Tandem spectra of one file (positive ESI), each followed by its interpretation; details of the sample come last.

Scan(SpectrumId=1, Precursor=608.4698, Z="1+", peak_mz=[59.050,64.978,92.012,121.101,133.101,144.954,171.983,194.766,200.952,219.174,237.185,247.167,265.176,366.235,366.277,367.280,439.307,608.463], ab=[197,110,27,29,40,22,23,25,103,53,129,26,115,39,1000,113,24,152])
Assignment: Unknown. RT = 1214 s

Scan(SpectrumId=2, Precursor=368.3523, Z="1+", peak_mz=[57.070,58.066,70.065,71.086,90.977,101.060,282.315,283.319,308.331,312.325,326.341,327.345,368.352], ab=[35,44,270,28,29,95,1000,108,59,30,337,64,260], ann=["","C3H8N+","C4H8N+","","","C5H9O2+","C19H40N+ (C4H6O2 lost)","","C21H42N+ (C2H4O2 lost)","","C21H44NO+ (C2H2O lost)","","C23H46NO2+ (precursor)"])
Assignment: The ion is C23H46NO2+. Estimated probability 0.98. RT = 1244 s

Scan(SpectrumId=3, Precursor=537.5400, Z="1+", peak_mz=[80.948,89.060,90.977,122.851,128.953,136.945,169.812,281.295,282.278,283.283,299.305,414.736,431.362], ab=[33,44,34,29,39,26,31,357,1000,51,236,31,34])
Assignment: No confident match or formula. RT = 1251 s

Scan(SpectrumId=4, Precursor=402.3727, Z="1+", peak_mz=[51.980,57.070,64.978,71.086,85.101,119.086,132.081,150.091,151.095,181.886,183.156,253.296,254.837,310.834,402.373], ab=[12,104,15,101,28,20,118,607,16,15,15,16,15,16,1000], ann=["","C4H9+","","C5H11+","C6H13+","","C9H10N+","C9H12NO+","","","","","","","C27H48NO+ (precursor)"])
Assignment: Best ion formula, uncertain: C27H48NO+. Estimated probability 0.90. RT = 1274 s

Scan(SpectrumId=5, Precursor=386.3995, Z="1+", peak_mz=[55.055,57.070,58.066,64.978,85.065,90.977,208.890,282.315,284.299,284.331,285.334,300.325,300.360,301.328,368.389,369.391,386.399], ab=[143,109,533,26,360,46,23,448,38,1000,104,812,29,103,726,54,426], ann=["C4H7+","C4H9+","C3H8N+","","C5H9O+","","","C19H40N+","","C19H42N+","","C19H42NO+ (C5H10O lost)","","","C24H50NO+ (H2O lost)","","C24H52NO2+ (precursor)"])
Assignment: The ion is C24H52NO2+. Estimated probability 0.98. RT = 1278 s

Scan(SpectrumId=6, Precursor=340.3574, Z="1+", peak_mz=[57.070,71.086,88.076,102.091,116.107,340.358], ab=[24,11,20,16,13,1000], ann=["C4H9+","C5H11+","C4H10NO+","C5H12NO+","C6H14NO+","C22H46NO+ (precursor)"])
Assignment: Ion C22H46NO+, likely [M+H]+ of C22H45NO; structure open. Estimated probability 0.90. RT = 1285 s.
Chance of each structure for C22H45NO [M+H]+: Docosanamide, CCCCCCCCCCCCCCCCCCCCCC(N)=O 40%; 4-octadecylmorpholine, CCCCCCCCCCCCCCCCCCN1CCOCC1 34%; something else 26%

Scan(SpectrumId=7, Precursor=340.3575, Z="1+", peak_mz=[55.055,57.070,64.978,67.055,69.070,70.065,71.086,83.086,84.081,97.101,204.987,322.348,340.357], ab=[40,115,28,19,85,114,30,40,96,41,19,28,1000], ann=["C4H7+","C4H9+","","C5H7+","C5H9+","C4H8N+","C5H11+","C6H11+","C5H10N+","C7H13+","","C22H44N+ (H2O lost)","C22H46NO+ (precursor)"])
Assignment: Ion C22H46NO+, likely [M+H]+ of C22H45NO; structure open. Estimated probability 0.97. RT = 1313 s

Scan(SpectrumId=8, Precursor=249.2213, Z="1+", peak_mz=[55.055,57.034,57.071,67.055,69.070,79.055,81.034,81.070,83.049,83.086,91.055,93.070,95.086,97.065,97.101,105.070,107.085,109.102,119.086,121.102,123.081,124.087,125.091,133.102,135.117,137.096,147.118,249.221], ab=[290,47,201,362,251,264,1000,475,336,159,179,220,333,61,49,96,139,174,197,158,96,190,58,173,158,78,62,403], ann=["C4H7+","C3H5O+","C4H9+","C5H7+","C5H9+","C6H7+","C5H5O+","C6H9+","C5H7O+","C6H11+","C7H7+","C7H9+","C7H11+","C6H9O+","C7H13+","C8H9+","C8H11+","C8H13+","C9H11+","C9H13+","C8H11O+","","","C10H13+","C10H15+","C9H13O+","","C17H29O+ (precursor)"])
Assignment: The ion is C17H29O+. Estimated probability 0.99. RT = 1324 s

Scan(SpectrumId=9, Precursor=207.1251, Z="1+", peak_mz=[58.066,73.065,83.061,115.964,116.053,124.087,133.975,148.087,165.114,166.098,189.165,190.098,207.124], ab=[85,57,127,320,75,363,86,135,1000,284,65,133,336], ann=["C3H8N+","C4H9O+","C4H7N2+","","","C6H10N3+ (C4H5NO lost)","","C8H10N3+ (C2H5NO lost)","C8H13N4+ (C2H2O lost)","C8H12N3O+ (C2H3N lost)","","C10H12N3O+ (NH3 lost)","C10H15N4O+ (precursor)"])
Assignment: The ion is C10H15N4O+. Estimated probability 0.95. RT = 1326 s

Scan(SpectrumId=10, Precursor=314.3414, Z="1+", peak_mz=[58.066,135.975,137.903,282.315,283.320,314.341], ab=[189,37,36,548,56,1000], ann=["C3H8N+","","","C19H40N+ (CH4O lost)","","C20H44NO+ (precursor)"])
Assignment: The ion is C20H44NO+. Estimated probability 0.97. RT = 1332 s

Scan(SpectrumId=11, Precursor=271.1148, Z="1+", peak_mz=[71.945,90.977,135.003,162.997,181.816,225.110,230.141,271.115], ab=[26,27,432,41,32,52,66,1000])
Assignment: Not annotated. RT = 1333 s

Scan(SpectrumId=12, Precursor=141.1021, Z="1+", peak_mz=[55.055,56.050,58.066,59.061,60.045,72.937,82.065,83.049,90.948,98.096,98.961,99.055,99.092,100.076,100.112,101.071,113.964,116.972,117.980,118.968,122.071,131.974,141.102], ab=[21,69,210,261,34,36,280,76,27,115,34,96,1000,129,67,33,101,359,33,173,32,34,406], ann=["","C3H6N+ (C4H7NO lost)","C3H8N+ (C4H5NO lost)","C2H7N2+ (C5H6O lost)","","","C5H8N+ (C2H5NO lost)","C5H7O+ (C2H6N2 lost)","","C6H12N+ (HNCO lost)","","C4H7N2O+ (C3H6 lost)","C5H11N2+ (C2H2O lost)","C5H10NO+ (C2H3N lost)","","","","","","","","","C7H13N2O+ (precursor)"])
Assignment: Ion C7H13N2O+, likely [M+H]+ of C7H12N2O; structure open. Estimated probability 0.91. RT = 1355 s.
Chance of each structure for C7H12N2O [M+H]+: 4-ethyl-2-methyl-4,5-dihydro-1H-pyrimidin-6-one, CCC1CC(=O)NC(C)=N1 13%; something else 87%

Scan(SpectrumId=13, Precursor=328.3570, Z="1+", peak_mz=[57.070,58.066,60.055,73.029,89.060,282.315,328.357], ab=[60,109,47,54,84,808,1000], ann=["C4H9+","C3H8N+","","","","C19H40N+ (C2H6O lost)","C21H46NO+ (precursor)"])
Assignment: The ion is C21H46NO+. Estimated probability 0.99. RT = 1356 s.
Chance of each structure for C21H45NO [M+H]+: N-(8-ethoxyoctyl)undecan-1-amine, CCCCCCCCCCCNCCCCCCCCOCC 12%; 4-(2-ethoxypropan-2-yl)-N,N-diethyldodecan-1-amine, CCCCCCCCC(CCCN(CC)CC)C(C)(C)OCC 3%; something else 85%

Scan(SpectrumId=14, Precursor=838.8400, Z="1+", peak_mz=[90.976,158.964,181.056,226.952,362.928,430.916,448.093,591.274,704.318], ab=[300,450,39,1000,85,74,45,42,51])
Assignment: Unassigned. RT = 1359 s

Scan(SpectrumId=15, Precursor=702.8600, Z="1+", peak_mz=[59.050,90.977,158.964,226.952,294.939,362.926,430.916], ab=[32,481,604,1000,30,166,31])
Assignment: Not annotated. RT = 1360 s

Scan(SpectrumId=16, Precursor=407.3999, Z="1+", peak_mz=[52.908,57.070,71.086,72.045,85.101,89.060,99.055,105.962,109.888,135.003,392.820,407.400], ab=[20,392,257,90,165,23,354,21,24,47,26,1000], ann=["","C4H9+","C5H11+","C3H6NO+","C6H13+","","C4H7N2O+","","","","","C26H51N2O+ (precursor)"])
Assignment: Best ion formula, uncertain: C26H51N2O+. Estimated probability 0.70. RT = 1362 s

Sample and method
Mass spectrometer: Q-Exactive plus
Sample: dose: concentration level 1; material: NIH standard mixture; run type: standard; method: MS1 resolution 17K, TOP8
Dataset: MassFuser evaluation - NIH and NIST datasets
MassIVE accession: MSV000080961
